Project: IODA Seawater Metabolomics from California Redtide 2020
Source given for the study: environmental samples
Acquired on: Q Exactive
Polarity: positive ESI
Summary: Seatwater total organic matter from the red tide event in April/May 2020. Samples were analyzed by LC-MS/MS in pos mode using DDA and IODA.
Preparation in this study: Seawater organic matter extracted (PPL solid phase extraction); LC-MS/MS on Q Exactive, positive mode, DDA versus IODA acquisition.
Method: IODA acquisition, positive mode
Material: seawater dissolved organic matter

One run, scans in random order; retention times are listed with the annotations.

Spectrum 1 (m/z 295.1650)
84.0449/39;84.0813/66 C5H10N+;86.0969/1000 C5H12N+;120.0809/116;121.0842/32;129.1022/63;136.0756/238 C8H10NO+;147.0763/30
165.0545/65 C9H9O3+;182.0810/136 C9H12NO3+;295.1652/55 C15H23N2O4+ precursor
Call: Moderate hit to Ile-Tyr, CCC(C)C(N)C(=O)NC(Cc1ccc(O)cc1)C(=O)O; C15H22N2O4 as [M+H]+. The formula is firmer than the structure. (Carboxylic acids and derivatives). Eluted at 2.4 min.

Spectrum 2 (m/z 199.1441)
81.0452/21 C4H5N2+;85.0289/13 C4H5O2+;86.0969/32 C5H12N+;91.0546/14 C7H7+;93.0702/24 C7H9+;94.0655/13 C6H8N+;95.0607/25 C5H7N2+;95.0859/19 C7H11+
99.0556/105 C4H7N2O+;107.0606/10;109.1014/17 C8H13+;110.0967/20 C7H12N+;111.0555/10;113.0711/33 C5H9N2O+;119.0857/15 C9H11+;124.1121/11
126.1278/12 C8H16N+;128.1069/11;129.0657/15 C5H9N2O2+;136.1120/39 C9H14N+;137.0960/29 C9H13O+;137.1072/24 C8H13N2+;152.1068/19 C9H14NO+;153.1384/19 C9H17N2+
154.1225/50 C9H16NO+;155.1177/19 C8H15N2O+;163.1228/90 C10H15N2+;164.1068/12 C10H14NO+;171.1491/21 C9H19N2O+;181.1333/290 C10H17N2O+;199.1439/1000 C10H19N2O2+ precursor
Call: Composition C10H19N2O2+; not identified further. Eluted at 2.6 min.

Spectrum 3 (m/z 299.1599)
84.0449/14 C4H6NO+;84.0813/26 C5H10N+;86.0969/74 C5H12N+;102.0553/8 C4H8NO2+;110.0715/34;114.0551/9 C5H8NO2+;116.0708/9 C5H10NO2+;120.0809/13
124.0758/6;129.1023/27;130.0863/6;136.0757/7 C8H10NO+;138.0788/8;143.1178/9;148.0630/15;149.0708/58 C8H9N2O+
150.0549/7 C8H8NO2+;151.0863/9 C8H11N2O+;154.0862/14 C8H12NO2+;163.0864/90 C9H11N2O+;166.0737/6;167.0810/5;170.0924/10;176.0579/10
181.0967/6;208.0840/67 C10H12N2O3+•;209.0918/35 C10H13N2O3+;211.1070/5;223.1076/160 C11H15N2O3+;224.1153/153 C11H16N2O3+•;225.1230/33 C11H17N2O3+;226.1550/5
239.1378/8;252.1102/19 C12H16N2O4+•;284.1364/166 C13H20N2O5+•;299.1599/1000 C14H23N2O5+ precursor
Call: Composition C14H23N2O5+; not identified further. Another ion of the same compound would help confirm this. Eluted at 2.9 min.

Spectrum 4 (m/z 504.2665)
84.0449/116 C4H6NO+;84.0813/74 C5H10N+;86.0969/1000 C5H12N+;102.0553/51 C4H8NO2+;116.0708/218 C5H10NO2+;129.1023/118;143.1178/100;144.0655/94 C6H10NO3+
145.0605/41 C5H9N2O3+;155.1177/110 C8H15N2O+;157.1335/51 C8H17N2O+;159.0764/43 C6H11N2O3+;161.0919/79 C6H13N2O3+;162.0760/58 C6H12NO4+;169.0970/51 C8H13N2O2+;171.1126/199 C8H15N2O2+
173.0924/58 C7H13N2O3+;173.1283/338 C8H17N2O2+;176.0916/53 C7H14NO4+;183.1125/45 C9H15N2O2+;187.1077/50 C8H15N2O3+;187.1439/58 C9H19N2O2+;197.1283/54 C10H17N2O2+;201.1231/158 C9H17N2O3+
203.1026/40;212.1390/51 C10H18N3O2+;215.1388/64 C10H19N2O3+;231.0972/47 C9H15N2O5+;240.1340/244 C11H18N3O3+;247.1290/98 C10H19N2O5+;258.1445/160 C11H20N3O4+;286.1395/68 C12H20N3O5+
316.1501/42 C13H22N3O6+;325.2228/97;343.2336/73 C16H31N4O4+;353.2180/67 C17H29N4O4+
Call: Likely formula C21H37N5O9 ([M+H]+, ion C21H38N5O9+). Eluted at 2.9 min.

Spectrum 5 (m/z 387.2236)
84.0450/76 C4H6NO+;84.0813/176 C5H10N+;86.0969/1000 C5H12N+;102.0553/34;116.0708/137 C5H10NO2+;127.0867/36;129.1023/146;130.0863/62 C6H12NO2+
143.1179/61;155.0815/52 C7H11N2O2+;157.0971/455 C7H13N2O2+;173.0921/41 C7H13N2O3+;173.1284/53 C8H17N2O2+;183.1491/138 C10H19N2O+;185.0920/276 C8H13N2O3+;185.1648/43 C10H21N2O+
187.1077/99 C8H15N2O3+;199.1804/32;201.1234/44 C9H17N2O3+;203.1392/93 C9H19N2O3+;211.1438/71 C11H19N2O2+;217.1181/115 C9H17N2O4+;229.1545/134 C11H21N2O3+;298.1759/88 C14H24N3O4+
300.1914/58 C14H26N3O4+;387.2225/81 C17H31N4O6+ precursor
Call: Likely formula C17H30N4O6 ([M+H]+, ion C17H31N4O6+). Likely class: Polypeptides. Eluted at 2.8 min.

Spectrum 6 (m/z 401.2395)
84.0449/124 C4H6NO+;84.0813/327 C5H10N+;86.0969/433 C5H12N+;101.0713/54 C4H9N2O+;102.0553/42 C4H8NO2+;104.0709/59 C4H10NO2+;110.0715/59 C5H8N3+;112.0872/54 C5H10N3+
116.0708/175 C5H10NO2+;127.0866/49 C6H11N2O+;129.1023/194;130.0863/95 C6H12NO2+;141.1021/43 C7H13N2O+;143.1178/57;155.0814/69 C7H11N2O2+;157.0970/106 C7H13N2O2+
169.0970/44 C8H13N2O2+;169.1335/221 C9H17N2O+;171.1126/254 C8H15N2O2+;173.1283/173 C8H17N2O2+;183.1491/80 C10H19N2O+;185.0920/86 C8H13N2O3+;187.1077/142 C8H15N2O3+;187.1438/74 C9H19N2O2+
197.1284/154 C10H17N2O2+;199.1075/205 C9H15N2O3+;201.1232/1000 C9H17N2O3+;203.1387/94 C9H19N2O3+;215.1389/86 C10H19N2O3+;225.1709/84 C11H21N4O+;229.1544/197 C11H21N2O3+;231.1339/60 C10H19N2O4+
288.2020/60;298.1758/103 C14H24N3O4+;300.1917/61 C14H26N3O4+;401.2372/126 C18H33N4O6+ precursor
Call: Composition C18H33N4O6+; not identified further. Another ion of the same compound would help confirm this. Eluted at 2.7 min.

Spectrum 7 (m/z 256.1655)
83.0609/1000 C4H7N2+;84.0813/41 C5H10N+;86.0969/236 C5H12N+;110.0716/68 C5H8N3+;146.1175/35;157.1083/52;169.1336/34;196.1444/400 C10H18N3O+
228.1819/107;249.0979/33;256.1653/899 C12H22N3O3+ precursor
Call: Composition C12H22N3O3+; not identified further. Another ion of the same compound would help confirm this. Eluted at 3.0 min.

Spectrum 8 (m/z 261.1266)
104.0531/338 C4H10NS+;120.0809/38;130.0862/1000 C6H12NO2+;213.1232/62 C10H17N2O3+;261.1263/118 C11H21N2O3S+ precursor
Call: Likely formula C11H20N2O3S ([M+H]+, ion C11H21N2O3S+). Likely class: Carboxylic acids and derivatives. Eluted at 3.0 min.

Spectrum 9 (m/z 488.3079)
84.0449/143 C4H6NO+;84.0813/154 C5H10N+;86.0969/1000 C5H12N+;102.0552/71 C4H8NO2+;116.0707/256 C5H10NO2+;120.0656/119;129.1023/217;143.1178/82
144.0654/87 C6H10NO3+;147.0763/64 C5H11N2O3+;157.0971/144 C7H13N2O2+;157.1333/68 C8H17N2O+;159.0763/388 C6H11N2O3+;161.0919/94 C6H13N2O3+;169.0969/55 C8H13N2O2+;171.1126/83 C8H15N2O2+
171.1490/69 C9H19N2O+;176.0916/61 C7H14NO4+;177.0867/78 C6H13N2O4+;185.1294/62 C9H17N2O2+;185.1647/661 C10H21N2O+;187.1075/108 C8H15N2O3+;197.1283/66 C10H17N2O2+;201.0870/61 C8H13N2O4+
201.1231/101 C9H17N2O3+;213.1595/605 C11H21N2O2+;215.1024/82 C9H15N2O4+;215.1387/69 C10H19N2O3+;229.1181/104 C10H17N2O4+;242.1496/103 C11H20N3O3+;243.1332/58 C11H19N2O4+;258.1446/537 C11H20N3O4+
276.1550/131 C11H22N3O5+;286.1390/64 C12H20N3O5+;312.2278/78 C16H30N3O3+;488.3120/56 C22H42N5O7+ precursor
Call: Likely formula C22H41N5O7 ([M+H]+, ion C22H42N5O7+). Likely class: Polypeptides. Eluted at 3.3 min.

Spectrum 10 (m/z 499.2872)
84.0449/112 C4H6NO+;84.0813/55 C5H10N+;86.0969/539 C5H12N+;101.0713/63 C4H9N2O+;110.0715/35;116.0707/37;120.0809/33;129.0658/43 C5H9N2O2+
129.1023/66;131.1179/189 C6H15N2O+;141.1021/111 C7H13N2O+;155.0813/55 C7H11N2O2+;169.0970/154 C8H13N2O2+;183.1491/31;187.1076/1000 C8H15N2O3+;197.1283/44 C10H17N2O2+
200.1029/31;201.1232/68 C9H17N2O3+;208.0965/52 C11H14NO3+;225.1232/125 C11H17N2O3+;240.0975/38;242.1497/487 C11H20N3O3+;258.1446/341 C11H20N3O4+;313.1866/225 C14H25N4O4+
Call: Likely formula C22H38N6O7 ([M+H]+, ion C22H39N6O7+). Likely class: Polypeptides. Eluted at 3.1 min.

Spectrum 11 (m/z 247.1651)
84.0449/71 C4H6NO+;86.0969/529 C5H12N+;101.0713/41 C4H9N2O+;146.1175/1000 C7H16NO2+;169.1334/40 C9H17N2O+;187.1440/239 C9H19N2O2+;229.1545/45 C11H21N2O3+;247.1651/128 C11H23N2O4+ precursor
Call: Likely formula C11H22N2O4 ([M+H]+, ion C11H23N2O4+). Likely class: Carboxylic acids and derivatives. Eluted at 3.2 min.
Candidates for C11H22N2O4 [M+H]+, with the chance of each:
- 0.07 CCC(C)C(NC(=O)C(N)C(C)O)C(=O)OC (in silico)
- 0.06 COC(=O)C(CC(C)C)NC(=O)C(N)C(C)O (in silico)
- 0.87 other

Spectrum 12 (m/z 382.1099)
84.0448/329 C4H6NO+;85.0400/31;86.0969/44 C5H12N+;90.0553/41 C3H8NO2+;92.0168/102 C2H6NOS+;110.0714/279 C5H8N3+;112.0394/361 C5H6NO2+;116.0707/31
120.0808/33;122.0093/645;144.0653/1000 C6H10NO3+;145.0605/62 C5H9N2O3+;164.1180/82 C9H14N3+;169.0968/44 C8H13N2O2+;191.0482/854 C6H11N2O3S+;195.0762/34
209.1394/233;222.0250/311 C7H12NO3S2+;237.1342/171;239.0514/423 C7H15N2O3S2+;257.0585/42 C10H13N2O4S+;293.0618/220 C10H17N2O4S2+
Call: Likely formula C13H23N3O6S2 ([M+H]+, ion C13H24N3O6S2+). Likely class: Carboxylic acids and derivatives. Eluted at 3.0 min.

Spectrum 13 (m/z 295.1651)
84.0449/57 C4H6NO+;84.0813/113 C5H10N+;86.0969/226 C5H12N+;116.0708/30;119.0493/67 C8H7O+;120.0809/48;129.1023/108;130.0863/52 C6H12NO2+
136.0757/604 C8H10NO+;137.0596/170 C8H9O2+;144.1018/74 C7H14NO2+;147.0440/69 C9H7O2+;161.1284/64 C7H17N2O2+;179.0702/565 C10H11O3+;187.1076/32;196.0967/1000 C10H14NO3+
295.1651/69 C15H23N2O4+ precursor
Call: Likely formula C15H22N2O4 ([M+H]+, ion C15H23N2O4+). Likely class: Carboxylic acids and derivatives. Eluted at 3.2 min.
Candidates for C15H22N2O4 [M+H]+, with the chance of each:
- 0.18 COC(=O)C(Cc1ccc(O)cc1)NC(=O)C(N)C(C)C
- 0.82 other

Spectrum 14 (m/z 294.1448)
84.0448/39 C4H6NO+;84.0812/97 C5H10N+;86.0969/171 C5H12N+;87.0557/153 C3H7N2O+;91.0546/172 C7H7+;103.0543/45 C8H7+;120.0808/740;121.0648/194 C8H9O+
129.1022/103;130.0651/99 C9H8N+;131.0490/116 C9H7O+;146.0809/61;147.0829/32;157.0646/53 C11H9O+;162.1023/31;163.0751/97 C10H11O2+
172.0754/110 C11H10NO+;175.0864/657 C10H11N2O+;180.1016/429 C10H14NO2+;182.0598/110 C12H8NO+;189.1020/35 C11H13N2O+;200.0703/1000 C12H10NO2+;217.0968/117 C12H13N2O2+;228.0651/93
234.1234/182 C12H16N3O2+;235.1073/372 C12H15N2O3+;245.0916/49 C13H13N2O3+;260.0913/506;277.1177/142 C14H17N2O4+
Call: Level 3: related to the [M+H]+ ion of asparaginyl-phenylalanine, NC(=O)CC(N)C(=O)NC(Cc1ccccc1)C(=O)O, with +CH2 (+14.0157 Da). Likely C14H19N3O4, observed as [M+H]+. Likely change: one more CH2 (methylated form or homolog). Treat the relationship as a lead only. Eluted at 3.3 min.

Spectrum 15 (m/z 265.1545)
84.0814/32 C5H10N+;86.0970/109 C5H12N+;115.0868/75;120.0809/755;129.1023/49;166.0862/1000 C9H12NO2+;170.0600/32;219.1490/45 C13H19N2O+
265.1546/249 C14H21N2O3+ precursor
Call: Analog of Glycyl-L-phenylalanine (NCC(=O)NC(Cc1ccccc1)C(=O)O); mass difference +42.0470, +C3H6. Formula C14H20N2O3, [M+H]+. The scaffold is a hypothesis. Eluted at 3.0 min.

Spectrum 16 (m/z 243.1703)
86.0969/250 C5H12N+;130.0863/1000 C6H12NO2+;243.1701/132 C12H23N2O3+ precursor
Call: Likely formula C12H22N2O3 ([M+H]+, ion C12H23N2O3+). Likely class: Carboxylic acids and derivatives. Eluted at 3.4 min.

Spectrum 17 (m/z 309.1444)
84.0449/416 C4H6NO+;84.0813/171 C5H10N+;86.0969/363 C5H12N+;87.1002/32;98.0604/755 C5H8NO+;102.0553/63 C4H8NO2+;116.0708/246 C5H10NO2+;120.0809/1000
129.1023/155;144.0654/204 C6H10NO3+;144.1018/35;162.0760/207 C6H12NO4+;166.0861/424 C9H12NO2+;186.0913/53 C12H12NO+;231.1126/334 C13H15N2O2+;245.1284/354 C14H17N2O2+
277.1181/200 C14H17N2O4+;291.1334/900 C15H19N2O4+;309.1438/65 C15H21N2O5+ precursor
Call: Likely formula C15H20N2O5 ([M+H]+, ion C15H21N2O5+). Likely class: Carboxylic acids and derivatives. Eluted at 3.2 min.

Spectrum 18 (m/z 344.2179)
84.0449/70 C4H6NO+;84.0813/104 C5H10N+;86.0970/369 C5H12N+;87.0446/31;89.0602/1000 C4H9O2+;102.0553/49 C4H8NO2+;110.0716/35;116.0708/75 C5H10NO2+
129.1023/104;130.0863/299 C6H12NO2+;133.0859/722 C6H13O3+;134.0812/76 C5H12NO3+;144.0655/50 C6H10NO3+;177.1121/149 C8H17O4+;183.1491/115 C10H19N2O+;187.1440/37
211.1439/78 C11H19N2O2+;213.1232/57 C10H17N2O3+;231.1338/410 C10H19N2O4+;239.1487/32;257.1492/47 C12H21N2O4+;283.1746/34;326.2070/33;327.2012/294
344.2203/48 C16H30N3O5+ precursor
Call: Likely formula C16H29N3O5 ([M+H]+, ion C16H30N3O5+). Eluted at 3.2 min.
